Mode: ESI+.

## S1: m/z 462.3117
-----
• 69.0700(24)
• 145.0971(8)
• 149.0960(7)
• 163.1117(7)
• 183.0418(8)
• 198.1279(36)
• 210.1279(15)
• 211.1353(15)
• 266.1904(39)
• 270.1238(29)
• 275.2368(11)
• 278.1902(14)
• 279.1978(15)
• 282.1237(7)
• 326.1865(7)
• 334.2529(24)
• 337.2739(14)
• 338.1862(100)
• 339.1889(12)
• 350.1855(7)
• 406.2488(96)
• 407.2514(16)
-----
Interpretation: Main product ions: 406.2488 C25H32N3O2+, 338.1862 C20H24N3O2+, 266.1904 C19H24N+. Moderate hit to echinulin, C=CC(C)(C)c1[nH]c2c(CC=C(C)C)cc(CC=C(C)C)cc2c1CC1NC(=O)C(C)NC1=O; C29H39N3O2 as [M+H]+. The formula is firmer than the structure. Belongs to Organic acids and derivatives > Carboxylic acids and derivatives. RT 412 s.

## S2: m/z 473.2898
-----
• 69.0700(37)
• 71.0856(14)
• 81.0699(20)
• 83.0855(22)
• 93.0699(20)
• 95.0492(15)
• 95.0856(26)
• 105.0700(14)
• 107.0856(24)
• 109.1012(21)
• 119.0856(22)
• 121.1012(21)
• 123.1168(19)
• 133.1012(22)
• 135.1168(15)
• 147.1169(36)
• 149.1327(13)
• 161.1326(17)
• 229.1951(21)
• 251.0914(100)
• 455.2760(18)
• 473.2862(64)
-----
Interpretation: Not annotated. RT 414 s.

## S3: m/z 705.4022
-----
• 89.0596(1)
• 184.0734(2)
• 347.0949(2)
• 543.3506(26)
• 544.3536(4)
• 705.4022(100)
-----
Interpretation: Main product ions: 543.3506 C27H52NaO9+, 347.0949 C12H20NaO10+, 89.0596 C4H9O2+. C33H62NaO14+; most likely C33H62O14 as [M+Na]+. No structure assigned. Likely class: Glycerolipids. RT 416 s.

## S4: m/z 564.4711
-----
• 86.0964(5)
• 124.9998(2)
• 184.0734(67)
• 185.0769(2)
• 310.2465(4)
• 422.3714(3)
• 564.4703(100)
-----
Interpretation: Not annotated. RT 419 s.

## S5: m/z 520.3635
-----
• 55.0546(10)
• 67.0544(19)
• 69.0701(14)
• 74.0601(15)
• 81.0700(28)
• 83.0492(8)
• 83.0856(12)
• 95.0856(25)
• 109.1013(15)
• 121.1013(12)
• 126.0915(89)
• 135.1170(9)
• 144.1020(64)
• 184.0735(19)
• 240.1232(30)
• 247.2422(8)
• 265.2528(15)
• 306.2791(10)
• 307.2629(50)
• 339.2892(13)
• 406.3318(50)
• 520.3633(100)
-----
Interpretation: Peaks explained: 406.3318 C25H44NO3+, 307.2629 C20H35O2+, 240.1232 C12H18NO4+, 144.1020 C7H14NO2+, 126.0915 C7H12NO+, 81.0700 C6H9+. Composition C30H50NO6+; not identified further. RT 424 s.

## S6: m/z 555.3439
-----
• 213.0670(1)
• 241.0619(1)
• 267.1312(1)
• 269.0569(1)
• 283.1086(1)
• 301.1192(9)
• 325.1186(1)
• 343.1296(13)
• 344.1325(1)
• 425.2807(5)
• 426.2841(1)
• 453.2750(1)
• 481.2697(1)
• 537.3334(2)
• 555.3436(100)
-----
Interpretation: C27H52N2NaO6S+; most likely C27H52N2O6S as [M+Na]+. No structure assigned. Likely class: Fatty Acyls. RT 425 s.
Structure candidates for C27H52N2O6S [M+Na]+, most likely first: 0.09 CCCCCCCCCCCCCC(O)CC(=O)SCCNC(=O)CCNC(=O)C(O)C(C)(C)CO (in silico); 0.03 CC(C)CCCCCCCCCCC(O)CC(=O)SCCNC(=O)CCNC(=O)C(O)C(C)(C)CO (in silico); 0.88 other

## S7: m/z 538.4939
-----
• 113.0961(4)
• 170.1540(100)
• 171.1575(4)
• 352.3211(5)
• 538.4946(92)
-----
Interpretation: Fragment formulas: 352.3211 C22H42NO2+, 170.1540 C10H20NO+. C32H64N3O3+; most likely C32H63N3O3 as [M+H]+. No structure assigned. RT 433 s.

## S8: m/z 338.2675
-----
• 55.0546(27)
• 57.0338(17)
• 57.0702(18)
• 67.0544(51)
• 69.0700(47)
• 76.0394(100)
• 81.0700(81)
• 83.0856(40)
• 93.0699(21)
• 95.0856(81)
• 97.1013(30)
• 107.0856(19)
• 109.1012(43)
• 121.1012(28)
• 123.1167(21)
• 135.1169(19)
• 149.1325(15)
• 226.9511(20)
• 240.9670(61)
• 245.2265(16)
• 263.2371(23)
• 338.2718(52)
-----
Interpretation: Tentative: FA 18:2 amide of glycine (C20H35NO3, [M+H]+). Belongs to N-acyl amide. RT 433 s.

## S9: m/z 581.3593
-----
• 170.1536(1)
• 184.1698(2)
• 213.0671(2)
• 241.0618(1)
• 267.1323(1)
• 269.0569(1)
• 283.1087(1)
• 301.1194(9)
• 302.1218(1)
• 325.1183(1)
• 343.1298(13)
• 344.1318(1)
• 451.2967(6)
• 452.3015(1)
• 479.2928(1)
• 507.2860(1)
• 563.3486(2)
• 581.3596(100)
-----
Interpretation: No annotation. RT 437 s.

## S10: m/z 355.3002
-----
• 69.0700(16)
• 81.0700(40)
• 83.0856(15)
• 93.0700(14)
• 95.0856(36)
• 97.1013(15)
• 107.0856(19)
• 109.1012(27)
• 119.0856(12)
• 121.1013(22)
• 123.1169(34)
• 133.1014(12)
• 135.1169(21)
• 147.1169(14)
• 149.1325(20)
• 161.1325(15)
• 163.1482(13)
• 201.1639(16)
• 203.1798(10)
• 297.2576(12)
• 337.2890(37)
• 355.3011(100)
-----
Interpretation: Assigned ions: 337.2890 C25H37+, 123.1169 C9H15+, 95.0856 C7H11+, 81.0700 C6H9+. Composition C25H39O+; not identified further. RT 441 s.

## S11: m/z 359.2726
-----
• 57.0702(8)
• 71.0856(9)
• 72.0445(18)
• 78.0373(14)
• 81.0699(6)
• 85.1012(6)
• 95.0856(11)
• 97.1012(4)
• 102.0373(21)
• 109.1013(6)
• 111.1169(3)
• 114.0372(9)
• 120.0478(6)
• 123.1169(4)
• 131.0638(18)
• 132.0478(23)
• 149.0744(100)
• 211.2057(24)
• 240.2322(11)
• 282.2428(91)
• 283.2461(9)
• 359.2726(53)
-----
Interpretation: Main product ions: 282.2428 C17H32NO2+, 211.2057 C14H27O+, 149.0744 C5H13N2OS+, 132.0478 C5H10NOS+, 102.0373 C4H8NS+, 72.0445 C3H6NO+. Composition C19H39N2O2S+; not identified further. RT 444 s.

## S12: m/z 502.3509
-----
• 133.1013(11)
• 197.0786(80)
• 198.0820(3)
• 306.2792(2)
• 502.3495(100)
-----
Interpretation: No confident match or formula. RT 452 s.

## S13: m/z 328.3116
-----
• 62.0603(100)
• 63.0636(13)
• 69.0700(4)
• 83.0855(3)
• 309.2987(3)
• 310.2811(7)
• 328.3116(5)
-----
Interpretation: No annotation. RT 460 s.

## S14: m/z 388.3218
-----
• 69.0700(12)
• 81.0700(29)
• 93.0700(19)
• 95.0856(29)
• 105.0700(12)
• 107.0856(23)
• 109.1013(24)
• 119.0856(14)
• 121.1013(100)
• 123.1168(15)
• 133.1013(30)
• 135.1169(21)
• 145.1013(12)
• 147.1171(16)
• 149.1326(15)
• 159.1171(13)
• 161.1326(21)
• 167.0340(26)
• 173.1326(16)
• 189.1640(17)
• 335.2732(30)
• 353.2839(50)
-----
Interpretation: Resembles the [M+NH4]+ spectrum of 24-oxocholesterol (LMST01010133) (CC(C)C(=O)CCC(C)C1CCC2C3CC=C4CC(O)CCC4(C)C3CCC12C, m/z 418.3680); the precursor differs by -C2H6. So [M+NH4]+ of C25H38O2. The scaffold is a hypothesis. RT 462 s.

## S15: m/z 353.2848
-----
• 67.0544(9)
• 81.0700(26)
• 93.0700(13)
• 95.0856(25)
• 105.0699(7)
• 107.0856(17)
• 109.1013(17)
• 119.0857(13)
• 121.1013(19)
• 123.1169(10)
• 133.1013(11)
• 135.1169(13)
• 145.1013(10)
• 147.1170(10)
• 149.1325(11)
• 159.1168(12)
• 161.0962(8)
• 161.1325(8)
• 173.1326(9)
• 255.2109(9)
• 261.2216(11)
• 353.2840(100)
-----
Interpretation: Composition C25H37O+; not identified further. Another ion of the same compound would help confirm this. RT 467 s.

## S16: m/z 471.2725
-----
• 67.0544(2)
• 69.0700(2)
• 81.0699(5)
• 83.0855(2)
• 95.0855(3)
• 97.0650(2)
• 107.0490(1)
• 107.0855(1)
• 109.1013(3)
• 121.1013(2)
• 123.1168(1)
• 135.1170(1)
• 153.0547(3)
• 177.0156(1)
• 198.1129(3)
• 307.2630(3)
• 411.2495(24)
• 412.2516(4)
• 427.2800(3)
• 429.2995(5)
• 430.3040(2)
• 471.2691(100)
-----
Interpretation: Peaks explained: 411.2495 C24H36NaO4+, 307.2630 C20H35O2+, 153.0547 C8H9O3+, 109.1013 C8H13+, 95.0855 C7H11+, 81.0699 C6H9+. C26H40NaO6+; most likely C26H40O6 as [M+Na]+. No structure assigned. RT 470 s.

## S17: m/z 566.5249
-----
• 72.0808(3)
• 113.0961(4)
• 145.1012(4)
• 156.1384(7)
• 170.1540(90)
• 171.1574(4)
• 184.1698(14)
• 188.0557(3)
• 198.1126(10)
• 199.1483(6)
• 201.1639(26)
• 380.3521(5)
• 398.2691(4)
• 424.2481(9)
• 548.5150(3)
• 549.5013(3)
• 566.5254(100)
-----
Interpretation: C34H68N3O3+; most likely C34H67N3O3 as [M+H]+. No structure assigned. Likely class: Fatty Acyls. RT 473 s.

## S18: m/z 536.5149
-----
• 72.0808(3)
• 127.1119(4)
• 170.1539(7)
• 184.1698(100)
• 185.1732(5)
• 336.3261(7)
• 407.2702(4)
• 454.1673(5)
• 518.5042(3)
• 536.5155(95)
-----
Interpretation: Fragments: 336.3261 C22H42NO+, 184.1698 C11H22NO+, 170.1539 C10H20NO+, 127.1119 C8H15O+. C33H66N3O2+; most likely C33H65N3O2 as [M+H]+. No structure assigned. Likely class: Fatty Acyls. RT 474 s.
Structure candidates for C33H65N3O2 [M+H]+, most likely first: 0.08 CCCCCCCCC=CCCCCCCCC(=O)NCCCCNCCCNC(=O)CCCCCCC (in silico); 0.03 CCCCCCCCC=CCCCCCCCC(=O)NCCCCN(CCCN)C(=O)CCCCCCC (in silico); 0.89 other

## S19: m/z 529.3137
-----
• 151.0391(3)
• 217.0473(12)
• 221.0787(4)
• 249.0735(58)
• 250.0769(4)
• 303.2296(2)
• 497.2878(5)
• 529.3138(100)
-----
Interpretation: C29H46NaO7+; most likely C29H46O7 as [M+Na]+. No structure assigned. RT 490 s.

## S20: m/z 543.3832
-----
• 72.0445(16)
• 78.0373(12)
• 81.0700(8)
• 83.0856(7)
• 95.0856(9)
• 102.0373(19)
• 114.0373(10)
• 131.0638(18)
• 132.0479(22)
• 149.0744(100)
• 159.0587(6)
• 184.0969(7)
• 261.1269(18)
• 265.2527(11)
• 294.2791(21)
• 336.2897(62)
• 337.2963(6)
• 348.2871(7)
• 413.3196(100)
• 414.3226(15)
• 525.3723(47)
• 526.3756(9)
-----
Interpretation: C29H55N2O5S+; most likely C29H54N2O5S as [M+H]+. No structure assigned. RT 492 s.
Structure candidates for C29H54N2O5S [M+H]+, most likely first: 0.11 CCCCCCCCC=CCCCCCCCC(=O)SCCNC(=O)CCNC(=O)C(O)C(C)(C)CO (in silico); 0.89 other

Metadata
Organism or sample type: Alternaria
MS platform: Q Exactive
Preparation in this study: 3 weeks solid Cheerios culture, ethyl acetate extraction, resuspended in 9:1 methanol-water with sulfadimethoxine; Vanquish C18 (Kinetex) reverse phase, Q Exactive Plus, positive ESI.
This injection: time: 3 weeks; extract: ethyl acetate; material: fungal culture extract; method: C18 reverse phase, positive ESI, Q Exactive
Dataset: Chemical and Genetic Fungal Diversity
Keywords: LCMS, ALTERNARIA
